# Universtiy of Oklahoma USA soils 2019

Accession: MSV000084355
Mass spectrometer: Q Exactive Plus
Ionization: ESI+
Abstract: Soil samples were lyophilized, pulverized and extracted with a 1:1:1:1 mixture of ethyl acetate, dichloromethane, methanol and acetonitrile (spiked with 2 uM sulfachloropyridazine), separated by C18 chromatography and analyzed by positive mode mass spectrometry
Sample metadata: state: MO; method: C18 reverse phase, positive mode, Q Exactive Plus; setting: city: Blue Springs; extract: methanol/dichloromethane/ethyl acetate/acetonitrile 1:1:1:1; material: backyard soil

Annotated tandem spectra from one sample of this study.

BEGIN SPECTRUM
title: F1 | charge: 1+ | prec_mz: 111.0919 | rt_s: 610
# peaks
[111.0917, 100] precursor,
[70.0656, 33] C4H8N+ (C2H3N lost),
[88.0046, 13],
[97.0097, 6],
[68.0501, 5] C4H6N+ (C2H5N lost),
[94.0653, 4] C6H8N+ (NH3 lost),
[83.0608, 3] C4H7N2+ (C2H4 lost),
[96.0685, 2],
[84.0812, 2] C5H10N+ (HCN lost),
[56.0502, 2] C3H6N+ (C3H5N lost),
[71.0735, 1],
[69.0452, 1] C3H5N2+ (C3H6 lost),
[82.0654, 1]
END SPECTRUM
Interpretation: The ion is C6H11N2+. Estimated probability 1.00.

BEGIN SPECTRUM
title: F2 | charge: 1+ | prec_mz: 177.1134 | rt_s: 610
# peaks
[177.1131, 100] precursor,
[136.0869, 40] C7H10N3+ (C2H3N lost),
[95.0606, 33] C5H7N2+ (C4H6N2 lost),
[122.0713, 26] C6H8N3+ (C3H5N lost),
[137.0944, 16] C7H11N3+•,
[109.0762, 15] C6H9N2+ (C3H4N2 lost),
[135.0664, 15] C6H7N4+ (C3H6 lost),
[54.0345, 13] C3H4N+ (C6H9N3 lost),
[134.0715, 13] C7H8N3+ (C2H5N lost),
[150.1028, 13] C8H12N3+ (HCN lost),
[160.0863, 11] C9H10N3+ (NH3 lost),
[68.0500, 11] C4H6N+ (C5H7N3 lost),
[81.0452, 8] C4H5N2+ (C5H8N2 lost),
[97.0762, 8] C5H9N2+ (C4H4N2 lost),
[107.0607, 6] C6H7N2+ (C3H6N2 lost),
[110.0715, 6] C5H8N3+ (C4H5N lost),
[108.0558, 6] C5H6N3+ (C4H7N lost),
[119.0606, 6] C7H7N2+ (C2H6N2 lost)
END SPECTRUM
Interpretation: The ion is C9H13N4+. Estimated probability 1.00.

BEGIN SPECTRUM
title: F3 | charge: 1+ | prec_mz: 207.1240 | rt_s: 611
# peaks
[165.1132, 100] C8H13N4+ (C2H2O lost),
[83.0609, 62] C4H7N2+ (C6H8N2O lost),
[124.0869, 59] C6H10N3+ (C4H5NO lost),
[207.1238, 58] precursor,
[115.9641, 50],
[148.0868, 50] C8H10N3+ (C2H5NO lost),
[73.0653, 37] C4H9O+ (C6H6N4 lost),
[137.0821, 33] C6H9N4+ (C4H6O lost),
[166.0973, 33] C8H12N3O+ (C2H3N lost),
[95.0609, 10] C5H7N2+ (C5H8N2O lost),
[116.9722, 8],
[66.0345, 8] C4H4N+ (C6H11N3O lost),
[179.0928, 8] C8H11N4O+ (C2H4 lost),
[164.1180, 7] C9H14N3+ (HNCO lost),
[190.0975, 6] C10H12N3O+ (NH3 lost),
[165.0775, 6] C7H9N4O+ (C3H6 lost),
[110.0713, 6] C5H8N3+ (C5H7NO lost),
[71.9106, 6]
END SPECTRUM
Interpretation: Best ion formula, uncertain: C10H15N4O+. Estimated probability 0.72.

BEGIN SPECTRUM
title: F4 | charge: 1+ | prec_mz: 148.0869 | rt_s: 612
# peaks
[148.0867, 100] precursor,
[107.0605, 37] C6H7N2+ (C2H3N lost),
[66.0345, 13] C4H4N+ (C4H6N2 lost),
[121.0762, 6] C7H9N2+ (HCN lost),
[80.0499, 5] C5H6N+ (C3H4N2 lost),
[105.0702, 4],
[108.0685, 4] C6H8N2+•,
[125.0709, 1]
END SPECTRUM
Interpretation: The ion is C8H10N3+. Estimated probability 1.00.

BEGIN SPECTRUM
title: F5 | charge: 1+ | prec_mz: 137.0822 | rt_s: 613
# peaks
[137.0817, 100] precursor,
[110.0716, 28] C5H8N3+ (HCN lost),
[96.0559, 25] C4H6N3+ (C2H3N lost),
[95.0607, 19] C5H7N2+ (CH2N2 lost),
[69.0453, 10] C3H5N2+ (C3H4N2 lost),
[97.0637, 10],
[68.0500, 9] C4H6N+ (C2H3N3 lost),
[70.0656, 6] C4H8N+ (C2HN3 lost),
[55.0297, 5] C2H3N2+ (C4H6N2 lost),
[81.0450, 5] C4H5N2+ (C2H4N2 lost),
[109.0762, 5],
[96.0810, 5],
[54.0344, 5] C3H4N+ (C3H5N3 lost),
[97.0717, 4],
[110.0791, 4],
[55.0422, 4],
[96.0444, 3],
[96.0686, 3]
END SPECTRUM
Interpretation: The ion is C6H9N4+. Estimated probability 1.00.

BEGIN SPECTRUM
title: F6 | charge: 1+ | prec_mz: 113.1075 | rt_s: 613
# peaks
[83.0608, 100] C4H7N2+ (C2H6 lost),
[54.0345, 16] C3H4N+ (C3H9N lost),
[70.0657, 10] C4H8N+ (C2H5N lost),
[113.1074, 9] precursor,
[96.0811, 8] C6H10N+ (NH3 lost),
[95.0606, 5],
[60.0451, 5],
[86.0604, 4]
END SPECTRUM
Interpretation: Ion C6H13N2+, likely [M+H]+ of C6H12N2; structure open. Estimated probability 0.96.

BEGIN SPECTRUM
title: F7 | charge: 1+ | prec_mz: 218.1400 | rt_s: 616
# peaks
[218.1403, 100] precursor,
[136.0871, 38] C7H10N3+ (C4H6N2 lost),
[177.1135, 31],
[180.0767, 29],
[95.0609, 25] C5H7N2+ (C6H9N3 lost),
[163.0977, 14] C8H11N4+ (C3H5N lost),
[134.0720, 13] C7H8N3+ (C4H8N2 lost),
[68.0501, 13] C4H6N+ (C7H10N4 lost),
[56.0503, 12] C3H6N+ (C8H10N4 lost),
[108.0557, 12] C5H6N3+ (C6H10N2 lost),
[112.0874, 10] C5H10N3+ (C6H6N2 lost),
[201.1139, 10] C11H13N4+ (NH3 lost),
[176.0929, 10] C8H10N5+ (C3H6 lost),
[109.0764, 10] C6H9N2+ (C5H7N3 lost),
[149.0813, 9],
[175.0973, 9] C9H11N4+ (C2H5N lost),
[110.0717, 9] C5H8N3+ (C6H8N2 lost),
[97.0759, 9] C5H9N2+ (C6H7N3 lost)
END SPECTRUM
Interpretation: The ion is C11H16N5+. Estimated probability 0.95.

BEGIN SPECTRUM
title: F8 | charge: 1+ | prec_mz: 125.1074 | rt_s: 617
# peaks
[83.0608, 100] C4H7N2+ (C3H6 lost),
[125.1070, 60] precursor,
[84.0560, 27],
[82.0656, 24] C5H8N+ (C2H5N lost),
[84.0448, 23],
[108.0809, 20] C7H10N+ (NH3 lost),
[84.0812, 13] C5H10N+ (C2H3N lost),
[97.0765, 10] C5H9N2+ (C2H4 lost),
[56.0502, 8] C3H6N+ (C4H7N lost),
[84.0638, 8],
[80.0500, 6] C5H6N+ (C2H7N lost),
[70.0656, 6] C4H8N+ (C3H5N lost),
[110.0838, 5],
[108.0637, 5],
[68.0501, 4] C4H6N+ (C3H7N lost),
[108.0558, 3],
[96.0807, 3]
END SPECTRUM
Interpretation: The ion is C7H13N2+. Estimated probability 0.98.
